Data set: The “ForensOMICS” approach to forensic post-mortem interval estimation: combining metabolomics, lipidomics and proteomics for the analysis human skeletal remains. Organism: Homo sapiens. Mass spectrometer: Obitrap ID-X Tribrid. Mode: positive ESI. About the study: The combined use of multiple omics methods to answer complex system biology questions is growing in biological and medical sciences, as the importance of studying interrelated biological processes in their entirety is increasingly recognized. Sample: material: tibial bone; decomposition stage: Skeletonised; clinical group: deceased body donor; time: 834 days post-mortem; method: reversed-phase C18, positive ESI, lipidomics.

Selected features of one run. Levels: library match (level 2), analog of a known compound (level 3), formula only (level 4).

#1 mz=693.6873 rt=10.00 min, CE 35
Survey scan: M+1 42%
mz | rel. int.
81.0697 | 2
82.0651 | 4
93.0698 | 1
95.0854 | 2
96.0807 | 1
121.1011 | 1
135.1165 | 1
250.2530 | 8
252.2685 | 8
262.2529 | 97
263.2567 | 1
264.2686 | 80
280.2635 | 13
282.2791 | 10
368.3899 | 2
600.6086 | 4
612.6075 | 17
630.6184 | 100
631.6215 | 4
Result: Best formula C44H88N2O3 as [M+H]+; not identified further.
Peak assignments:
- 630.6184: C42H80NO2+ (C2H9NO lost)
- 612.6075: C42H78NO+ (C2H11NO2 lost)
- 282.2791: C18H36NO+
- 280.2635: C18H34NO+
- 264.2686: C18H34N+
- 262.2529: C18H32N+
- 252.2685: C17H34N+
- 250.2530: C17H32N+
- 82.0651: C5H8N+

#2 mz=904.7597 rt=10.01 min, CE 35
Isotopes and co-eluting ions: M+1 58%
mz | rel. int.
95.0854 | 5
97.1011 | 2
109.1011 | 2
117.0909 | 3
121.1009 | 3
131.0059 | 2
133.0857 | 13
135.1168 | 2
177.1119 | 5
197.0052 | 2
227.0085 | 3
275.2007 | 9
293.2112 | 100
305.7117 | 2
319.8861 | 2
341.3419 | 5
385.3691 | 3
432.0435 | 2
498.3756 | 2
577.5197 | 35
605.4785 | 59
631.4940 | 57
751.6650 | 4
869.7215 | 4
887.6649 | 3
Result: Ion formula probably C55H102NO8+.
Peak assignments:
- 631.4940: C39H67O6+
- 605.4785: C37H65O6+
- 577.5197: C37H69O4+
- 341.3419: C22H45O2+
- 293.2112: C18H29O3+
- 275.2007: C18H27O2+
- 95.0854: C7H11+

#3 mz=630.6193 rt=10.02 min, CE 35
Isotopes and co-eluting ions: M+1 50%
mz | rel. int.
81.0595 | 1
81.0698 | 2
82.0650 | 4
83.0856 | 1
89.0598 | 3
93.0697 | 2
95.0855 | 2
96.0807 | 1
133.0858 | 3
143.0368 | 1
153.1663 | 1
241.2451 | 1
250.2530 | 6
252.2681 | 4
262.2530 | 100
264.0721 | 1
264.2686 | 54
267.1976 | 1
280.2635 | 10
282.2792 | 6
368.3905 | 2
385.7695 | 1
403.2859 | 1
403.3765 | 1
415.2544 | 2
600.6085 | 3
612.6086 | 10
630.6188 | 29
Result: Composition C42H80NO2+; not identified further. Class: Fatty Acyls.
Peak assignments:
- 630.6188: precursor
- 612.6086: C42H78NO+ (H2O lost)
- 282.2792: C18H36NO+
- 280.2635: C18H34NO+
- 264.2686: C18H34N+
- 262.2530: C18H32N+
- 250.2530: C17H32N+

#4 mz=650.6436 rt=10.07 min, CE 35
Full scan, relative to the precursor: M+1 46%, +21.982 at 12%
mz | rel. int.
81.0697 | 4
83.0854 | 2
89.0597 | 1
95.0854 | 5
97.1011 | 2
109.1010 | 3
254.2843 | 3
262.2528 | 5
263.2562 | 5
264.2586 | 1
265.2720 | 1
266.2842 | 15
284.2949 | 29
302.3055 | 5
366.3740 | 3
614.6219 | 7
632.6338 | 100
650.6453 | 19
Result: Composition C42H84NO3+; not identified further. Class: Sphingolipids.
Peak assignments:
- 650.6453: precursor
- 632.6338: C42H82NO2+ (H2O lost)
- 614.6219: C42H80NO+ (2 H2O lost)
- 302.3055: C18H40NO2+
- 284.2949: C18H38NO+
- 266.2842: C18H36N+
- 262.2528: C18H32N+
- 95.0854: C7H11+

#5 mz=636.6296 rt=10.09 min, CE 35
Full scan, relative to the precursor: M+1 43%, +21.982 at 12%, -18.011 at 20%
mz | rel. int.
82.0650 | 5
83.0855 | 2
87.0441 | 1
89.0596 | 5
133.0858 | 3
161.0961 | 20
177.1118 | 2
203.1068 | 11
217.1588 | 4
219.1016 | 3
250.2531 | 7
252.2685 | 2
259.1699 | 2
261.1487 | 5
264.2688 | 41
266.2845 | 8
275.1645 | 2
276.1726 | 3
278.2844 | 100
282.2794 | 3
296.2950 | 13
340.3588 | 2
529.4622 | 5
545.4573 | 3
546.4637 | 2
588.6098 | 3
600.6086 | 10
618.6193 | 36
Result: Cer 41:1;O2, C41H81NO3, [M+H]+; ceramide by its class-specific fragments.
Peak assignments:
- 618.6193: C41H80NO2+ (H2O lost)
- 600.6086: C41H78NO+ (2 H2O lost)
- 296.2950: C19H38NO+
- 278.2844: C19H36N+
- 266.2845: C18H36N+
- 264.2688: C18H34N+
- 250.2531: C17H32N+
- 161.0961: C11H13O+
- 82.0650: C5H8N+

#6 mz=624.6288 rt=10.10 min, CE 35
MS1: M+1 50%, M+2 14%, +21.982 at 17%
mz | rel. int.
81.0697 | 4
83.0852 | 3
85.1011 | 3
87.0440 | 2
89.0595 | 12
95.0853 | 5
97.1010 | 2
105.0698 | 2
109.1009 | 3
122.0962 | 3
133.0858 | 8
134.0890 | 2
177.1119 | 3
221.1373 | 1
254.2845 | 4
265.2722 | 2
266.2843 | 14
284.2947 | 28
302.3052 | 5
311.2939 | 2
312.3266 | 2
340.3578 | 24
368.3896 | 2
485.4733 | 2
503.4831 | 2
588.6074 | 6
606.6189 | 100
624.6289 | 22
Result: Lipid Cer 40:0;O2 (C40H81NO3, [M+H]+), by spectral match. Belongs to ceramide.
Peak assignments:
- 624.6289: precursor
- 606.6189: C40H80NO2+ (H2O lost)
- 588.6074: C40H78NO+ (2 H2O lost)
- 368.3896: C24H50NO+
- 340.3578: C22H46NO+
- 312.3266: C20H42NO+
- 302.3052: C18H40NO2+
- 284.2947: C18H38NO+
- 266.2843: C18H36N+
- 254.2845: C17H36N+
- 109.1009: C8H13+
- 97.1010: C7H13+
- 95.0853: C7H11+

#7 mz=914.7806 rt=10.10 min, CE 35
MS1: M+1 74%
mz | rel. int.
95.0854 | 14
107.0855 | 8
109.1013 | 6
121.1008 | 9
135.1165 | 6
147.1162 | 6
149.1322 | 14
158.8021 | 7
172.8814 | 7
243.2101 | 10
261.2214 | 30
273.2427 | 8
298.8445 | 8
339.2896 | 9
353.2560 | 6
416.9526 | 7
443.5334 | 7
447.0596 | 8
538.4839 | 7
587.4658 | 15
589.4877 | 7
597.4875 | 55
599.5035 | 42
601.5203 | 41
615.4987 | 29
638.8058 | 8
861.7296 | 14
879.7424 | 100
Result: C57H104NO7+; most likely C57H100O7 as [M+NH4]+. No structure assigned. Class: Glycerolipids.
Peak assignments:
- 879.7424: C57H99O6+ (H2O + NH3 lost)
- 861.7296: C57H97O5+ (2 H2O + NH3 lost)
- 615.4987: C39H67O5+
- 601.5203: C39H69O4+
- 599.5035: C39H67O4+
- 597.4875: C39H65O4+
- 587.4658: C37H63O5+
- 538.4839: C33H64NO4+
- 339.2896: C21H39O3+
- 273.2427: C16H33O3+
- 261.2214: C18H29O+
- 243.2101: C18H27+
- 149.1322: C11H17+
- 147.1162: C11H15+
- 135.1165: C10H15+
- 121.1008: C9H13+
- 109.1013: C8H13+
- 107.0855: C8H11+
- 95.0854: C7H11+

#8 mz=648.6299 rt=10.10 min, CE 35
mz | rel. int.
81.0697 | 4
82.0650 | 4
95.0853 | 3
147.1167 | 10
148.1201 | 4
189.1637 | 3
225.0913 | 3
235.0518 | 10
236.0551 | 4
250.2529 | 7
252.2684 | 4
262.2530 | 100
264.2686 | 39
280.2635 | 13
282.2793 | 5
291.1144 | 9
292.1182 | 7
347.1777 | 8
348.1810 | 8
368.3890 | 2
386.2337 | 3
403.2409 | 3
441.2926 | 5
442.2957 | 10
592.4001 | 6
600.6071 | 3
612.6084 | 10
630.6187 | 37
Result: C42H82NO3+; most likely C42H81NO3 as [M+H]+. No structure assigned.
Peak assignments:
- 630.6187: C42H80NO2+ (H2O lost)
- 612.6084: C42H78NO+ (2 H2O lost)
- 282.2793: C18H36NO+
- 280.2635: C18H34NO+
- 264.2686: C18H34N+
- 262.2530: C18H32N+
- 250.2529: C17H32N+
- 147.1167: C11H15+
- 81.0697: C6H9+
